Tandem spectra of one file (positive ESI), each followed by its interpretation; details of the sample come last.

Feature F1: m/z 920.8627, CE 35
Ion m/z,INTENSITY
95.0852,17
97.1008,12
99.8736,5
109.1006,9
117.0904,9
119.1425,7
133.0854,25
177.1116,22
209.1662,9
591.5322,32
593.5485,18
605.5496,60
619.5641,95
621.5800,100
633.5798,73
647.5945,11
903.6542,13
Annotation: Likely formula C58H110O6 ([M+NH4]+, ion C58H114NO6+). Class: Glycerolipids. Observed at 14.0 min.
Assigned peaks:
95.0852 = C7H11+
97.1008 = C7H13+
109.1006 = C8H13+
117.0904 = C6H13O2+
591.5322 = C38H71O4+
593.5485 = C38H73O4+
605.5496 = C39H73O4+
619.5641 = C40H75O4+
621.5800 = C40H77O4+
633.5798 = C41H77O4+
647.5945 = C42H79O4+

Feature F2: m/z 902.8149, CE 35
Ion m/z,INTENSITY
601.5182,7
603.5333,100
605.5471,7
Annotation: triacylglycerol; TG 54:3; C57H104O6; [M+NH4]+. Observed at 14.0 min.
Assigned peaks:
601.5182 = C39H69O4+
603.5333 = C39H71O4+
605.5471 = C39H73O4+

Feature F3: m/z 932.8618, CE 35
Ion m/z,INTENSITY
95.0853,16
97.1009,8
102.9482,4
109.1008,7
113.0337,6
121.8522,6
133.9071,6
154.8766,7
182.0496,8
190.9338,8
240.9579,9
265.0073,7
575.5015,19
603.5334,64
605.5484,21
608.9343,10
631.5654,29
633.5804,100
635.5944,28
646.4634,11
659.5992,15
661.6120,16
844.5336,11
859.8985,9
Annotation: triacylglycerol; TG 56:2; C59H110O6; [M+NH4]+. Observed at 14.0 min.
Assigned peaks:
95.0853 = C7H11+
97.1009 = C7H13+
109.1008 = C8H13+
575.5015 = C37H67O4+
603.5334 = C39H71O4+
605.5484 = C39H73O4+
631.5654 = C41H75O4+
633.5804 = C41H77O4+
635.5944 = C41H79O4+
661.6120 = C43H81O4+

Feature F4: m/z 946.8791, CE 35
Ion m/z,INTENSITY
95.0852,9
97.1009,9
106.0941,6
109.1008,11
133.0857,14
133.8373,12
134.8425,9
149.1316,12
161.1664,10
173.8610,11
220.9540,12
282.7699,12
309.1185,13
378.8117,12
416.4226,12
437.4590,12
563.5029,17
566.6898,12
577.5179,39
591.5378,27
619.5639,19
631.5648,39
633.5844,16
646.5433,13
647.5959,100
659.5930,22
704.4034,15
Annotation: triacylglycerol; TG 57:2; C60H112O6; [M+NH4]+. Only the total of carbons and double bonds is known. Observed at 14.0 min.
Assigned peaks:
95.0852 = C7H11+
97.1009 = C7H13+
109.1008 = C8H13+
149.1316 = C11H17+
416.4226 = C29H54N+
563.5029 = C36H67O4+
577.5179 = C37H69O4+
619.5639 = C40H75O4+
631.5648 = C41H75O4+
647.5959 = C42H79O4+
659.5930 = C43H79O4+

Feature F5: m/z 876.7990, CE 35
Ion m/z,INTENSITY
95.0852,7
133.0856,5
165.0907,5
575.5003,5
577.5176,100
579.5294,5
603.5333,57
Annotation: triacylglycerol; TG 52:2; C55H102O6; [M+NH4]+. Observed at 14.0 min.
Assigned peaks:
95.0852 = C7H11+
165.0907 = C10H13O2+
575.5003 = C37H67O4+
577.5176 = C37H69O4+
603.5333 = C39H71O4+

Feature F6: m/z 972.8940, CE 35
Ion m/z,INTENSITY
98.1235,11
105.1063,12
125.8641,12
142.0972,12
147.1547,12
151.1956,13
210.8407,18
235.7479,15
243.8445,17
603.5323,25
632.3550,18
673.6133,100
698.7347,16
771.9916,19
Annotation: Lipid: TG 59:3 (C62H114O6, [M+NH4]+). Observed at 14.0 min.
Assigned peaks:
603.5323 = C39H71O4+
673.6133 = C44H81O4+

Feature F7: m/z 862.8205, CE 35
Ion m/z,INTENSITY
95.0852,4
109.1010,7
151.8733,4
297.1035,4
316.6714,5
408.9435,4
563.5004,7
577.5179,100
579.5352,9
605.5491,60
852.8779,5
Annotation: Likely formula C55H104O5 ([M+NH4]+, ion C55H108NO5+). Class: Glycerolipids. Observed at 14.0 min.
Assigned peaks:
95.0852 = C7H11+
109.1010 = C8H13+
563.5004 = C36H67O4+
577.5179 = C37H69O4+
605.5491 = C39H73O4+

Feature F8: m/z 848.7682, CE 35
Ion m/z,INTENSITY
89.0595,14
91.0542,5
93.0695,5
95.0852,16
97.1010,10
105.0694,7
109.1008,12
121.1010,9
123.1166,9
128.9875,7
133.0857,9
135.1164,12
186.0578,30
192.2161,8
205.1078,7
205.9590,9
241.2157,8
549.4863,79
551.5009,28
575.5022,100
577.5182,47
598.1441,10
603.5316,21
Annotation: Lipid: TG 50:2 (C53H98O6, [M+NH4]+). Only the total of carbons and double bonds is known. Observed at 14.1 min.
Assigned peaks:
91.0542 = C7H7+
93.0695 = C7H9+
95.0852 = C7H11+
97.1010 = C7H13+
105.0694 = C8H9+
109.1008 = C8H13+
121.1010 = C9H13+
123.1166 = C9H15+
135.1164 = C10H15+
241.2157 = C15H29O2+
549.4863 = C35H65O4+
551.5009 = C35H67O4+
575.5022 = C37H67O4+
577.5182 = C37H69O4+
603.5316 = C39H71O4+

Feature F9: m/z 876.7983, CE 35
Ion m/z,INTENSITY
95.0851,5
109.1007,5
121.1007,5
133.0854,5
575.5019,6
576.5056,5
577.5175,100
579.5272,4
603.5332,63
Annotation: Level 3: TG 52:2 | C55H102O6 | [M+NH4]+. Only the total of carbons and double bonds is known. Observed at 14.1 min.
Assigned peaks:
95.0851 = C7H11+
109.1007 = C8H13+
121.1007 = C9H13+
575.5019 = C37H67O4+
577.5175 = C37H69O4+
603.5332 = C39H71O4+

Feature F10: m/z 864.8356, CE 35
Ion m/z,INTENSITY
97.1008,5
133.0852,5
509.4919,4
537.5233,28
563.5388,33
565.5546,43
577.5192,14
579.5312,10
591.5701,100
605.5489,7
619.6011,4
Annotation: Ion formula probably C55H110NO5+. Observed at 14.1 min.
Assigned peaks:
97.1008 = C7H13+
509.4919 = C33H65O3+
537.5233 = C35H69O3+
563.5388 = C37H71O3+
565.5546 = C37H73O3+
579.5312 = C37H71O4+
591.5701 = C39H75O3+
619.6011 = C41H79O3+

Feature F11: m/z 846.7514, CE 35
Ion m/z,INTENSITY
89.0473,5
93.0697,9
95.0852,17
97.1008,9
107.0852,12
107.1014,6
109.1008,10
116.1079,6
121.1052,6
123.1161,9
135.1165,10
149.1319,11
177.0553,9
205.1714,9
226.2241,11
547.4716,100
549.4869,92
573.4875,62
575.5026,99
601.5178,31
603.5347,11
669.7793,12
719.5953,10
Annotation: triacylglycerol; TG 50:3; C53H96O6; [M+NH4]+. Sum composition; the individual chains are not resolved. Observed at 14.1 min.
Assigned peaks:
93.0697 = C7H9+
95.0852 = C7H11+
97.1008 = C7H13+
107.0852 = C8H11+
109.1008 = C8H13+
123.1161 = C9H15+
135.1165 = C10H15+
149.1319 = C11H17+
547.4716 = C35H63O4+
549.4869 = C35H65O4+
573.4875 = C37H65O4+
575.5026 = C37H67O4+
601.5178 = C39H69O4+
603.5347 = C39H71O4+

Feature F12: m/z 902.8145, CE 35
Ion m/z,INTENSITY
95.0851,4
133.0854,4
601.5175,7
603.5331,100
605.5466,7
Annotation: [M+NH4]+ of TG 54:3, C57H104O6 (rule-based lipid annotation). Observed at 14.1 min.
Assigned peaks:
95.0851 = C7H11+
601.5175 = C39H69O4+
603.5331 = C39H71O4+
605.5466 = C39H73O4+

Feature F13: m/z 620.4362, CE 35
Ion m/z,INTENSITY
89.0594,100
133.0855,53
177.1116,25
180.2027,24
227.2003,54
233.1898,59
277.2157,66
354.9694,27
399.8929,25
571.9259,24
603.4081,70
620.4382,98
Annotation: Likely formula C32H58O10 ([M+NH4]+, ion C32H62NO10+). Observed at 14.1 min.
Possible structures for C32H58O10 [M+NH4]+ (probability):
Igepal CA, CC(C)(C)CC(C)(C)c1ccc(OCCOCCOCCOCCOCCOCCOCCOCCOCCO)cc1 (29%)
CCCCCCCCc1ccc(OCCOCCOCCOCCOCCOCCOCCOCCOCCO)cc1 (17%)
CCCCCCCCc1ccccc1OCCOCCOCCOCCOCCOCCOCCOCCOCCO (3%)
something else (51%)
Assigned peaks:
89.0594 = C4H9O2+
133.0855 = C6H13O3+
177.1116 = C8H17O4+
227.2003 = C14H27O2+
233.1898 = C16H25O+
277.2157 = C18H29O2+
603.4081 = C32H59O10+ loss of NH3
620.4382 = C32H62NO10+ precursor

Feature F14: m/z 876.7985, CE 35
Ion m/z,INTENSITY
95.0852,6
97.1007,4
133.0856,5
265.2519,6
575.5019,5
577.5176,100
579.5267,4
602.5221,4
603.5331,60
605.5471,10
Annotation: Lipid: TG 52:2 (C55H102O6, [M+NH4]+). Only the total of carbons and double bonds is known. Observed at 14.1 min.
Assigned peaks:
95.0852 = C7H11+
97.1007 = C7H13+
265.2519 = C18H33O+
575.5019 = C37H67O4+
577.5176 = C37H69O4+
603.5331 = C39H71O4+
605.5471 = C39H73O4+

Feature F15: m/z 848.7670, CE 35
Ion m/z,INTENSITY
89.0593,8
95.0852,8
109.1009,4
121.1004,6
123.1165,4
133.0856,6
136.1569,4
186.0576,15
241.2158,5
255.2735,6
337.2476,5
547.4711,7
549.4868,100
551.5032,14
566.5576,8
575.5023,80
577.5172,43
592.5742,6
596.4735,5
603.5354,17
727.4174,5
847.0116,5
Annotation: triacylglycerol; TG 50:2; C53H98O6; [M+NH4]+. Observed at 14.1 min.
Assigned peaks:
95.0852 = C7H11+
109.1009 = C8H13+
121.1004 = C9H13+
123.1165 = C9H15+
241.2158 = C15H29O2+
547.4711 = C35H63O4+
549.4868 = C35H65O4+
551.5032 = C35H67O4+
575.5023 = C37H67O4+
577.5172 = C37H69O4+

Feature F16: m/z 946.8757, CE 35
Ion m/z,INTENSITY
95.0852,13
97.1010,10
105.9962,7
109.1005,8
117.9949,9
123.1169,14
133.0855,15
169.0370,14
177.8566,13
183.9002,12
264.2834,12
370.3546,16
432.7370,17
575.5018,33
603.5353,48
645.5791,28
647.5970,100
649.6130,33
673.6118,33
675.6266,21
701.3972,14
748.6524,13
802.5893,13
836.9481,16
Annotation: Ion formula probably C60H116NO6+. Observed at 14.1 min.
Assigned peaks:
95.0852 = C7H11+
97.1010 = C7H13+
109.1005 = C8H13+
123.1169 = C9H15+
169.0370 = C7H7NO4+•
575.5018 = C37H67O4+
645.5791 = C42H77O4+
647.5970 = C42H79O4+
649.6130 = C42H81O4+
673.6118 = C44H81O4+
675.6266 = C44H83O4+
748.6524 = C47H88O6+•

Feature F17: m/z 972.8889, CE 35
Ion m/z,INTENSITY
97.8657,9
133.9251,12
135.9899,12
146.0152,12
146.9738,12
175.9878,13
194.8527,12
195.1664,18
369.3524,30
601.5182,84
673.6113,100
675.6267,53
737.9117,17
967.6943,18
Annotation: triacylglycerol; TG 59:3; C62H114O6; [M+NH4]+. Observed at 14.1 min.
Assigned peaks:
601.5182 = C39H69O4+
673.6113 = C44H81O4+
675.6267 = C44H83O4+

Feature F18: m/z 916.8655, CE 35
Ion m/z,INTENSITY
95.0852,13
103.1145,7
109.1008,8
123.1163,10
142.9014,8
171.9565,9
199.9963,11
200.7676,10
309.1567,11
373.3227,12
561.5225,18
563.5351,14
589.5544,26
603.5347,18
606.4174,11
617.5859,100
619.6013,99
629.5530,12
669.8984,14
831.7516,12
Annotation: Ion formula probably C59H114NO5+. Observed at 14.1 min.
Assigned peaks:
95.0852 = C7H11+
109.1008 = C8H13+
123.1163 = C9H15+
561.5225 = C37H69O3+
589.5544 = C39H73O3+
603.5347 = C39H71O4+
617.5859 = C41H77O3+
619.6013 = C41H79O3+

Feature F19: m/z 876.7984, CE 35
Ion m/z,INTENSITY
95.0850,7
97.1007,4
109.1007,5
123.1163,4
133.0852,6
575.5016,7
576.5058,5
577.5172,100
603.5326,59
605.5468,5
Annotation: triacylglycerol; TG 52:2; C55H102O6; [M+NH4]+. Sum composition; the individual chains are not resolved. Observed at 14.2 min.
Assigned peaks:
95.0850 = C7H11+
97.1007 = C7H13+
109.1007 = C8H13+
123.1163 = C9H15+
575.5016 = C37H67O4+
577.5172 = C37H69O4+
603.5326 = C39H71O4+
605.5468 = C39H73O4+

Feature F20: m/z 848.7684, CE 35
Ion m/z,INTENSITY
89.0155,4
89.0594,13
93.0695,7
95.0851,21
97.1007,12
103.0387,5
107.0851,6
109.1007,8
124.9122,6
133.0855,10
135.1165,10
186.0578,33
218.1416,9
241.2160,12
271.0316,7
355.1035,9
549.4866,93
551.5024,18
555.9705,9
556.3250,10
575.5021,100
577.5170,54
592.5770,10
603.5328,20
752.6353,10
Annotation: Lipid: TG 50:2 (C53H98O6, [M+NH4]+). Only the total of carbons and double bonds is known. Observed at 14.2 min.
Assigned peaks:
93.0695 = C7H9+
95.0851 = C7H11+
97.1007 = C7H13+
103.0387 = C4H7O3+
107.0851 = C8H11+
109.1007 = C8H13+
135.1165 = C10H15+
241.2160 = C15H29O2+
549.4866 = C35H65O4+
551.5024 = C35H67O4+
575.5021 = C37H67O4+
577.5170 = C37H69O4+
603.5328 = C39H71O4+

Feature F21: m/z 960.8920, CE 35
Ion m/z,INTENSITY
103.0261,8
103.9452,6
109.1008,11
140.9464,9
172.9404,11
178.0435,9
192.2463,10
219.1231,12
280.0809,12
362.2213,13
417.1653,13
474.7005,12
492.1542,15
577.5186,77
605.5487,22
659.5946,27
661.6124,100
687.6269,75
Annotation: triacylglycerol; TG 58:2; C61H114O6; [M+NH4]+. Observed at 14.2 min.
Assigned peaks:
109.1008 = C8H13+
577.5186 = C37H69O4+
605.5487 = C39H73O4+
659.5946 = C43H79O4+
661.6124 = C43H81O4+
687.6269 = C45H83O4+

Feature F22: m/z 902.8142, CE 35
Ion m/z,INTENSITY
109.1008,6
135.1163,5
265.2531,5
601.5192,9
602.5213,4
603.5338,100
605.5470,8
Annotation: Level 3: TG 54:3 | C57H104O6 | [M+NH4]+. Observed at 14.2 min.
Assigned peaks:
109.1008 = C8H13+
135.1163 = C10H15+
601.5192 = C39H69O4+
603.5338 = C39H71O4+
605.5470 = C39H73O4+

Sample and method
Acquired on: Obitrap ID-X Tribrid
Sample metadata: run type: pooled QC; method: reversed-phase C18, positive ESI, lipidomics; material: Bone
Study: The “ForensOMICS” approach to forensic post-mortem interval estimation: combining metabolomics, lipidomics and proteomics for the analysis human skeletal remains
